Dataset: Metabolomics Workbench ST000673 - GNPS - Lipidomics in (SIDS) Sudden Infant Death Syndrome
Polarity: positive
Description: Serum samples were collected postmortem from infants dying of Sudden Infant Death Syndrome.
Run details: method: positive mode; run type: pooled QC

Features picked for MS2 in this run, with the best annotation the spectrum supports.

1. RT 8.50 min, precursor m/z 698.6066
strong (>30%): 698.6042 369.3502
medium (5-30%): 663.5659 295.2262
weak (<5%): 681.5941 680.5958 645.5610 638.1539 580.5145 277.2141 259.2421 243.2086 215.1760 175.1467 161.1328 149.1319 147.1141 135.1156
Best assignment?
C45H80NO4+; most likely C45H76O4 as [M+NH4]+. No structure assigned. Class: Steroids and steroid derivatives. Confidence 0.99.
Peak assignments: 295.2262 = C18H31O3+ | 369.3502 = C27H45+ | 698.6042 = C45H80NO4+ precursor

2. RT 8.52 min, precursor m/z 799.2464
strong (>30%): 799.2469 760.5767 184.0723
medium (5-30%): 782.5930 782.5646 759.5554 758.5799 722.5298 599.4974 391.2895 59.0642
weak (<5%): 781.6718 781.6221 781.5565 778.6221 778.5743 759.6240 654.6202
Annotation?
Unassigned.

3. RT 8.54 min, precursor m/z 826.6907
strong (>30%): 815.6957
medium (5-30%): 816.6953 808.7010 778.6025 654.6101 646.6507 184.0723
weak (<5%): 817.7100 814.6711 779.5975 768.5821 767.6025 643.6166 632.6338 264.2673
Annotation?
No confident match or formula.

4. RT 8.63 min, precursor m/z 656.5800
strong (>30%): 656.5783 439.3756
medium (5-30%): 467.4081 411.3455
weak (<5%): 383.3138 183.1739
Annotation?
[M+NH4]+ of TG 36:0, C39H74O6 (rule-based lipid annotation). Only the total of carbons and double bonds is known.
Peak assignments: 183.1739 = C12H23O+ | 411.3455 = C25H47O4+ | 439.3756 = C27H51O4+ | 467.4081 = C29H55O4+ | 656.5783 = C39H78NO6+ precursor

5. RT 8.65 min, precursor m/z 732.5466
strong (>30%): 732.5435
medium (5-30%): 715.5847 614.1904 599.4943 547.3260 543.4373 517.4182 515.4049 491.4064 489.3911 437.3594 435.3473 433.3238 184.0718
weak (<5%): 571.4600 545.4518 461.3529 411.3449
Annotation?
Not annotated.

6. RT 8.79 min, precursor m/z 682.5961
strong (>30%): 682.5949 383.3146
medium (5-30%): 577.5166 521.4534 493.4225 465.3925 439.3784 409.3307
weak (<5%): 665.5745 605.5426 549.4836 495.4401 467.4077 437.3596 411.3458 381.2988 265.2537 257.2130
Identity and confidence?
[M+NH4]+ of TG 38:1, C41H76O6 (rule-based lipid annotation).
Peak assignments: 381.2988 = C23H41O4+ | 383.3146 = C23H43O4+ | 409.3307 = C25H45O4+ | 411.3458 = C25H47O4+ | 437.3596 = C27H49O4+ | 439.3784 = C27H51O4+ | 465.3925 = C29H53O4+ | 467.4077 = C29H55O4+ | 493.4225 = C31H57O4+ | 521.4534 = C33H61O4+ | 577.5166 = C37H69O4+ | 665.5745 = C41H77O6+ | 682.5949 = C41H80NO6+ precursor

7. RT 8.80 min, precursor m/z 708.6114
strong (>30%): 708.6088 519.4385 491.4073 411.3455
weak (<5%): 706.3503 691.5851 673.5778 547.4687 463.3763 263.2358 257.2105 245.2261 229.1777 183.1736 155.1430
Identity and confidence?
[M+NH4]+ of TG 40:2, C43H78O6 (rule-based lipid annotation).
Peak assignments: 263.2358 = C18H31O+ | 411.3455 = C25H47O4+ | 463.3763 = C29H51O4+ | 491.4073 = C31H55O4+ | 519.4385 = C33H59O4+ | 547.4687 = C35H63O4+ | 708.6088 = C43H82NO6+ precursor

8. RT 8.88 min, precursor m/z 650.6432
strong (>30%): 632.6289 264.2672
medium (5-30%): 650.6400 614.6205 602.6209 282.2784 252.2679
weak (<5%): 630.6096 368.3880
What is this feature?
Cer 18:1;O2/24:0, C42H83NO3, [M+H]+; ceramide by its class-specific fragments.
Peak assignments: 252.2679 = C17H34N+ | 264.2672 = C18H34N+ | 282.2784 = C18H36NO+ | 368.3880 = C24H50NO+ | 602.6209 = C41H80NO+ | 614.6205 = C42H80NO+ | 650.6400 = C42H84NO3+ precursor

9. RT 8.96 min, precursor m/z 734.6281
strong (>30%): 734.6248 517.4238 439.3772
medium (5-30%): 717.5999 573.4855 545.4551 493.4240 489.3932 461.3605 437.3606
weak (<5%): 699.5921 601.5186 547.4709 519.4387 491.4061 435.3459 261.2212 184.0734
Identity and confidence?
[M+NH4]+ of TG 42:3, C45H80O6 (rule-based lipid annotation). Only the total of carbons and double bonds is known.
Peak assignments: 261.2212 = C18H29O+ | 435.3459 = C27H47O4+ | 437.3606 = C27H49O4+ | 439.3772 = C27H51O4+ | 461.3605 = C29H49O4+ | 489.3932 = C31H53O4+ | 491.4061 = C31H55O4+ | 493.4240 = C31H57O4+ | 517.4238 = C33H57O4+ | 519.4387 = C33H59O4+ | 545.4551 = C35H61O4+ | 547.4709 = C35H63O4+ | 573.4855 = C37H65O4+ | 601.5186 = C39H69O4+ | 699.5921 = C45H79O5+ | 717.5999 = C45H81O6+ | 734.6248 = C45H84NO6+ precursor

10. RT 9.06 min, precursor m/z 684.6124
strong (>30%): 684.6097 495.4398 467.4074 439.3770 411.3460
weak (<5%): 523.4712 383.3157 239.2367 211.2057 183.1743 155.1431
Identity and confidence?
Level 3: TG 38:0 | C41H78O6 | [M+NH4]+.
Peak assignments: 183.1743 = C12H23O+ | 411.3460 = C25H47O4+ | 439.3770 = C27H51O4+ | 467.4074 = C29H55O4+ | 495.4398 = C31H59O4+ | 523.4712 = C33H63O4+ | 684.6097 = C41H82NO6+ precursor

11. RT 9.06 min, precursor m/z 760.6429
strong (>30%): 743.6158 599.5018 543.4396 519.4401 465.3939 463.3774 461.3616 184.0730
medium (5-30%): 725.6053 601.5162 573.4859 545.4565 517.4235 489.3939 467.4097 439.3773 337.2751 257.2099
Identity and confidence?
Level 3: TG 44:4 | C47H82O6 | [M+NH4]+. Sum composition; the individual chains are not resolved.
Peak assignments: 257.2099 = C15H29O3+ | 337.2751 = C21H37O3+ | 439.3773 = C27H51O4+ | 461.3616 = C29H49O4+ | 463.3774 = C29H51O4+ | 465.3939 = C29H53O4+ | 467.4097 = C29H55O4+ | 489.3939 = C31H53O4+ | 517.4235 = C33H57O4+ | 519.4401 = C33H59O4+ | 543.4396 = C35H59O4+ | 545.4565 = C35H61O4+ | 573.4859 = C37H65O4+ | 599.5018 = C39H67O4+ | 601.5162 = C39H69O4+ | 725.6053 = C47H81O5+ | 743.6158 = C47H83O6+

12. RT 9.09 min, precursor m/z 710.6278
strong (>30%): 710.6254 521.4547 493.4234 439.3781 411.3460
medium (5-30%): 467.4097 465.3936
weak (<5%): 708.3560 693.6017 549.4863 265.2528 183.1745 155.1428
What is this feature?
Level 3: TG 40:1 | C43H80O6 | [M+NH4]+. Sum composition; the individual chains are not resolved.
Peak assignments: 411.3460 = C25H47O4+ | 439.3781 = C27H51O4+ | 465.3936 = C29H53O4+ | 467.4097 = C29H55O4+ | 493.4234 = C31H57O4+ | 521.4547 = C33H61O4+ | 549.4863 = C35H65O4+ | 693.6017 = C43H81O6+ | 710.6254 = C43H84NO6+ precursor

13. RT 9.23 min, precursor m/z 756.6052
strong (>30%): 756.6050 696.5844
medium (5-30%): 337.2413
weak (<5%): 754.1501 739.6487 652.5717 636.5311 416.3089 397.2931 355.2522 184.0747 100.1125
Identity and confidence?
Unknown.

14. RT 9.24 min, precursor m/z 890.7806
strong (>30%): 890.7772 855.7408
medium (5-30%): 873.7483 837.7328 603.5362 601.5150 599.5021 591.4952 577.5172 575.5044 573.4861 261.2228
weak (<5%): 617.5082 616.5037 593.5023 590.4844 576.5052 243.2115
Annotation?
C55H104NO7+; most likely C55H100O7 as [M+NH4]+. No structure assigned. Confidence 0.99.
Peak assignments: 261.2228 = C18H29O+ | 573.4861 = C37H65O4+ | 575.5044 = C37H67O4+ | 577.5172 = C37H69O4+ | 591.4952 = C37H67O5+ | 601.5150 = C39H69O4+ | 603.5362 = C39H71O4+ | 837.7328 = C55H97O5+ | 855.7408 = C55H99O6+ | 873.7483 = C55H101O7+ | 890.7772 = C55H104NO7+ precursor

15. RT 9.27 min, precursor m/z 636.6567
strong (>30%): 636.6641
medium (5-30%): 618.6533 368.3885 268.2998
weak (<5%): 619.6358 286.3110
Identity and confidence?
Unassigned.

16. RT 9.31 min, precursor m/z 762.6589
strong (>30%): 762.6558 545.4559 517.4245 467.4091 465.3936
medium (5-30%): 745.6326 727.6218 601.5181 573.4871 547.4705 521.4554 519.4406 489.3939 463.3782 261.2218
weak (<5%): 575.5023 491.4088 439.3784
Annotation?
Level 3: TG 44:3 | C47H84O6 | [M+NH4]+.
Peak assignments: 261.2218 = C18H29O+ | 439.3784 = C27H51O4+ | 463.3782 = C29H51O4+ | 465.3936 = C29H53O4+ | 467.4091 = C29H55O4+ | 489.3939 = C31H53O4+ | 491.4088 = C31H55O4+ | 517.4245 = C33H57O4+ | 519.4406 = C33H59O4+ | 521.4554 = C33H61O4+ | 545.4559 = C35H61O4+ | 547.4705 = C35H63O4+ | 573.4871 = C37H65O4+ | 575.5023 = C37H67O4+ | 601.5181 = C39H69O4+ | 727.6218 = C47H83O5+ | 745.6326 = C47H85O6+ | 762.6558 = C47H88NO6+ precursor

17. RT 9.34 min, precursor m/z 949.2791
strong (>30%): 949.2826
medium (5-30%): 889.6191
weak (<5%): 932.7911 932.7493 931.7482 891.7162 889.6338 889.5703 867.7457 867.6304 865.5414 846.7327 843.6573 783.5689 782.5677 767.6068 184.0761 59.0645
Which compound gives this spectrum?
Unassigned.

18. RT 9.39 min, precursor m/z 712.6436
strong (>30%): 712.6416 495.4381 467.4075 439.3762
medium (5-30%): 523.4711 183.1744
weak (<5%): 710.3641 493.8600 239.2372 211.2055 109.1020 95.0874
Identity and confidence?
triacylglycerol; TG 40:0; C43H82O6; [M+NH4]+.
Peak assignments: 183.1744 = C12H23O+ | 439.3762 = C27H51O4+ | 467.4075 = C29H55O4+ | 495.4381 = C31H59O4+ | 523.4711 = C33H63O4+ | 712.6416 = C43H86NO6+ precursor

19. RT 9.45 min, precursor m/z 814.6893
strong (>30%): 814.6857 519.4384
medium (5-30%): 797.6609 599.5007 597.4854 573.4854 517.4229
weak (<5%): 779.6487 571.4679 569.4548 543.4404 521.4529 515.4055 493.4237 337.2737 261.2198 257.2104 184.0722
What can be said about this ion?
Lipid: TG 48:5 (C51H88O6, [M+NH4]+).
Peak assignments: 257.2104 = C15H29O3+ | 261.2198 = C18H29O+ | 337.2737 = C21H37O3+ | 493.4237 = C31H57O4+ | 517.4229 = C33H57O4+ | 519.4384 = C33H59O4+ | 521.4529 = C33H61O4+ | 543.4404 = C35H59O4+ | 569.4548 = C37H61O4+ | 573.4854 = C37H65O4+ | 597.4854 = C39H65O4+ | 599.5007 = C39H67O4+ | 797.6609 = C51H89O6+ | 814.6857 = C51H92NO6+ precursor

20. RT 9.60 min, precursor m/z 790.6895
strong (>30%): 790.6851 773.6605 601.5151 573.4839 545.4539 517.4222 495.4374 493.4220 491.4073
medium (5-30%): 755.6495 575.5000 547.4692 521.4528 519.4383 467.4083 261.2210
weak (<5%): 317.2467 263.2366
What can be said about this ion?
Lipid: TG 46:3 (C49H88O6, [M+NH4]+).
Peak assignments: 261.2210 = C18H29O+ | 317.2467 = C21H33O2+ | 467.4083 = C29H55O4+ | 491.4073 = C31H55O4+ | 493.4220 = C31H57O4+ | 495.4374 = C31H59O4+ | 517.4222 = C33H57O4+ | 519.4383 = C33H59O4+ | 545.4539 = C35H61O4+ | 547.4692 = C35H63O4+ | 573.4839 = C37H65O4+ | 575.5000 = C37H67O4+ | 601.5151 = C39H69O4+ | 773.6605 = C49H89O6+ | 790.6851 = C49H92NO6+ precursor
